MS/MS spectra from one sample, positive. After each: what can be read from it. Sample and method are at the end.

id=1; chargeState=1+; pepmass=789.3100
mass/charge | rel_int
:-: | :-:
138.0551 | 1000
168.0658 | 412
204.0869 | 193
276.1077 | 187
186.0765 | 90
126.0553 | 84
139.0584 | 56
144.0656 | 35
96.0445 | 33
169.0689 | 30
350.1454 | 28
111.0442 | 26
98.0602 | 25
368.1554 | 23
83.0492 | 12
Unassigned. Elutes at 0.5 min.

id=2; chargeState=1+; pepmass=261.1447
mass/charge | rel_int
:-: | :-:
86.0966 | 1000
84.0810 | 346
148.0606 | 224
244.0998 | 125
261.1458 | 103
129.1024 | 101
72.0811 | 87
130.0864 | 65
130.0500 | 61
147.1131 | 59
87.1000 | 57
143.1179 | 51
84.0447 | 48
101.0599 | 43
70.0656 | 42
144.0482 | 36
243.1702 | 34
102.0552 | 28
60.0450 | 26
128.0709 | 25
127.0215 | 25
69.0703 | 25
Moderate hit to Leu-Glu, CC(C)CC(N)C(=O)NC(CCC(=O)O)C(=O)O; C11H20N2O5 as [M+H]+. The formula is firmer than the structure. Elutes at 0.4 min.
Annotated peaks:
- m/z 60.0450 C2H6NO+
- m/z 69.0703 C5H9+
- m/z 70.0656 C4H8N+
- m/z 72.0811 C4H10N+
- m/z 84.0447 C4H6NO+
- m/z 84.0810 C5H10N+
- m/z 86.0966 C5H12N+
- m/z 102.0552 C4H8NO2+
- m/z 129.1024 C6H13N2O+
- m/z 130.0500 C5H8NO3+
- m/z 130.0864 C6H12NO2+
- m/z 143.1179 C7H15N2O+
- m/z 147.1131 C6H15N2O2+
- m/z 148.0606 C5H10NO4+
- m/z 261.1458 precursor

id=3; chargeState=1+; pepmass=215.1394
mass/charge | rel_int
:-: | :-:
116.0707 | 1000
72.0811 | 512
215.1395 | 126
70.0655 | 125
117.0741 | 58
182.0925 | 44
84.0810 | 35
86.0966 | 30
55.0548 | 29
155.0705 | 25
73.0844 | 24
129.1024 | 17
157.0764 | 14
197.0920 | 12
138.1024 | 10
Valylproline, C10H18N2O3, [M+H]+, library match (level 2). SMILES C(=O)(O)C1CCCN1C(=O)C(N)C(C)C Isomers are not excluded. Elutes at 0.5 min.
Annotated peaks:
- m/z 55.0548 C4H7+
- m/z 70.0655 C4H8N+ pyrrolinium (proline/pyrrolidine immonium)
- m/z 72.0811 C4H10N+ valine immonium
- m/z 84.0810 C5H10N+
- m/z 86.0966 C5H12N+
- m/z 116.0707 C5H10NO2+ (*N1CCCC1C(=O)O)
- m/z 129.1024 C6H13N2O+ loss of C4H6O2
- m/z 215.1395 precursor

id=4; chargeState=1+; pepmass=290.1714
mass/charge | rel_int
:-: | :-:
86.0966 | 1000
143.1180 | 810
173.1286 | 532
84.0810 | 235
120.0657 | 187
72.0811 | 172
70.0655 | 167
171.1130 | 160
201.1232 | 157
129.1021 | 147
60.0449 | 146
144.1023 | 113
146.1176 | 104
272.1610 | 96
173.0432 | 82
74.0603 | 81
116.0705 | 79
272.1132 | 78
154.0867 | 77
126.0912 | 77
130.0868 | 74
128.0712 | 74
Ion C12H24N3O5+, likely [M+H]+ of C12H23N3O5; structure open. Estimated probability 0.94. Elutes at 0.6 min.
Annotated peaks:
- m/z 60.0449 C2H6NO+
- m/z 70.0655 C4H8N+
- m/z 72.0811 C4H10N+
- m/z 74.0603 C3H8NO+
- m/z 84.0810 C5H10N+
- m/z 86.0966 C5H12N+
- m/z 116.0705 C5H10NO2+
- m/z 120.0657 C4H10NO3+
- m/z 126.0912 C7H12NO+
- m/z 128.0712 C6H10NO2+
- m/z 129.1021 C6H13N2O+
- m/z 130.0868 C6H12NO2+
- m/z 143.1180 C7H15N2O+
- m/z 144.1023 C7H14NO2+
- m/z 146.1176 C7H16NO2+
- m/z 154.0867 C8H12NO2+
- m/z 171.1130 C8H15N2O2+
- m/z 173.1286 C8H17N2O2+
- m/z 201.1232 C9H17N2O3+ loss of C3H7NO2
- m/z 272.1610 C12H22N3O4+ loss of H2O
Ranked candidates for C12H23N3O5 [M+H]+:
- Gly-Thr-Ile, CCC(C)C(NC(=O)C(NC(=O)CN)C(C)O)C(=O)O (0.08)
- Ser-Ala-Ile, CCC(C)C(NC(=O)C(C)NC(=O)C(N)CO)C(=O)O (0.04)
- Gly-Ile-Thr, CCC(C)C(NC(=O)CN)C(=O)NC(C(=O)O)C(C)O (0.04)
- other (0.84)

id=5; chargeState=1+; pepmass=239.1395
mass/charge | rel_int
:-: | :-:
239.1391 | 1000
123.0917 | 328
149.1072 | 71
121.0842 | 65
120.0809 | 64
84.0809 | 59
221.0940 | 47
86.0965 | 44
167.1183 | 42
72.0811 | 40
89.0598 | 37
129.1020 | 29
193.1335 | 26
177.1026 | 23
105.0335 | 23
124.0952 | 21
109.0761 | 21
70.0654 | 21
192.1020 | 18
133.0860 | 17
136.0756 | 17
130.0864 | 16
Ion C12H19N2O3+, likely [M+H]+ of C12H18N2O3; structure open. Estimated probability 0.70. Elutes at 0.7 min.
Annotated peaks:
- m/z 70.0654 C4H8N+
- m/z 72.0811 C4H10N+
- m/z 84.0809 C5H10N+
- m/z 86.0965 C5H12N+
- m/z 105.0335 C7H5O+
- m/z 109.0761 C6H9N2+
- m/z 120.0809 C8H10N+
- m/z 123.0917 C7H11N2+
- m/z 129.1020 C6H13N2O+
- m/z 130.0864 C6H12NO2+
- m/z 136.0756 C8H10NO+
- m/z 149.1072 C9H13N2+ loss of C3H6O3
- m/z 167.1183 C9H15N2O+ loss of C3H4O2
- m/z 177.1026 C10H13N2O+ loss of C2H6O2
- m/z 192.1020 C11H14NO2+ loss of CH5NO
- m/z 193.1335 C11H17N2O+ loss of CH2O2
- m/z 239.1391 precursor

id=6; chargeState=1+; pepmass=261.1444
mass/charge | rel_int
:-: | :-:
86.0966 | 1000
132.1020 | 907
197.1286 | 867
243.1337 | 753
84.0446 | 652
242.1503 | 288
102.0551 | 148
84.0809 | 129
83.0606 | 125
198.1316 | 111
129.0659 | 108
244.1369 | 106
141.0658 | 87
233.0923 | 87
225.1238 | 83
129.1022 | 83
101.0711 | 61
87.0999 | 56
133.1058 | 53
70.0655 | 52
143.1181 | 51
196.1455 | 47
Ion C11H21N2O5+, likely [M+H]+ of C11H20N2O5; structure open. Estimated probability 0.98. Elutes at 0.7 min.
Annotated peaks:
- m/z 70.0655 C4H8N+
- m/z 83.0606 C4H7N2+
- m/z 84.0446 C4H6NO+
- m/z 84.0809 C5H10N+
- m/z 86.0966 C5H12N+
- m/z 101.0711 C4H9N2O+
- m/z 102.0551 C4H8NO2+
- m/z 129.0659 C5H9N2O2+
- m/z 129.1022 C6H13N2O+
- m/z 132.1020 C6H14NO2+
- m/z 141.0658 C6H9N2O2+
- m/z 143.1181 C7H15N2O+
- m/z 197.1286 C10H17N2O2+ loss of CH2O2 + H2O
- m/z 225.1238 C11H17N2O3+ loss of 2 H2O
- m/z 243.1337 C11H19N2O4+ loss of H2O
Ranked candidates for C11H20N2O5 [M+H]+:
- glutamylisoleucine, CCC(C)C(NC(=O)C(N)CCC(=O)O)C(=O)O (0.43)
- Glu-Leu, CC(C)CC(NC(=O)C(N)CCC(=O)O)C(=O)O (0.03)
- gamma-Glu-Ile, CCC(C)C(NC(=O)CCC(N)C(=O)O)C(=O)O (0.03)
- other (0.51)

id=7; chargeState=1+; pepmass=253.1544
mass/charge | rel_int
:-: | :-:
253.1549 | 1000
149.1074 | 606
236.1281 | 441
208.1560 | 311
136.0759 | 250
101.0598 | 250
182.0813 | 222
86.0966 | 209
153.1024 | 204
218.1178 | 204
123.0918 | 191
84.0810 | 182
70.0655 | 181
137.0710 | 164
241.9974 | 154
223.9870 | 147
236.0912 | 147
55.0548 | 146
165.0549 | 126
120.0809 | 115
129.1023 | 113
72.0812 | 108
Ion formula probably C13H21N2O3+. Estimated probability 0.59. Elutes at 0.5 min.
Annotated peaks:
- m/z 55.0548 C4H7+
- m/z 70.0655 C4H8N+
- m/z 72.0812 C4H10N+
- m/z 84.0810 C5H10N+
- m/z 86.0966 C5H12N+
- m/z 101.0598 C5H9O2+
- m/z 120.0809 C8H10N+
- m/z 123.0918 C7H11N2+
- m/z 129.1023 C6H13N2O+
- m/z 136.0759 C8H10NO+
- m/z 137.0710 C7H9N2O+
- m/z 149.1074 C9H13N2+
- m/z 153.1024 C8H13N2O+
- m/z 165.0549 C9H9O3+ loss of C4H12N2
- m/z 182.0813 C9H12NO3+ loss of C4H9N
- m/z 208.1560 C12H20N2O+•
- m/z 218.1178 C13H16NO2+ loss of H2O + NH3
- m/z 236.1281 C13H18NO3+ loss of NH3
- m/z 253.1549 precursor

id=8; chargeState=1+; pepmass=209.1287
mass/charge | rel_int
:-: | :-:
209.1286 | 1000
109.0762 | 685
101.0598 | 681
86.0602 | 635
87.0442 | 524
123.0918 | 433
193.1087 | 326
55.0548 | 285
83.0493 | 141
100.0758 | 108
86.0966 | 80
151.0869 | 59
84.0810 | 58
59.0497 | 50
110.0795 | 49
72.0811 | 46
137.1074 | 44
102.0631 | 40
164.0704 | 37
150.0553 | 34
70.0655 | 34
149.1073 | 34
Composition C11H17N2O2+; not identified further. Estimated probability 0.97. Elutes at 0.4 min.
Annotated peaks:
- m/z 55.0548 C4H7+
- m/z 59.0497 C3H7O+
- m/z 70.0655 C4H8N+
- m/z 72.0811 C4H10N+
- m/z 83.0493 C5H7O+
- m/z 84.0810 C5H10N+
- m/z 86.0602 C4H8NO+
- m/z 86.0966 C5H12N+
- m/z 87.0442 C4H7O2+
- m/z 100.0758 C5H10NO+
- m/z 101.0598 C5H9O2+
- m/z 109.0762 C6H9N2+
- m/z 123.0918 C7H11N2+ loss of C4H6O2
- m/z 137.1074 C8H13N2+ loss of C3H4O2
- m/z 149.1073 C9H13N2+ loss of C2H4O2
- m/z 150.0553 C8H8NO2+ loss of C3H9N
- m/z 151.0869 C8H11N2O+ loss of C3H6O
- m/z 164.0704 C9H10NO2+ loss of C2H7N
- m/z 193.1087 C11H15NO2+•
- m/z 209.1286 precursor

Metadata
Organism: Rattus norvegicus
MS platform: Q Exactive
Sample metadata: material: feces
Title: ONR RatStudy
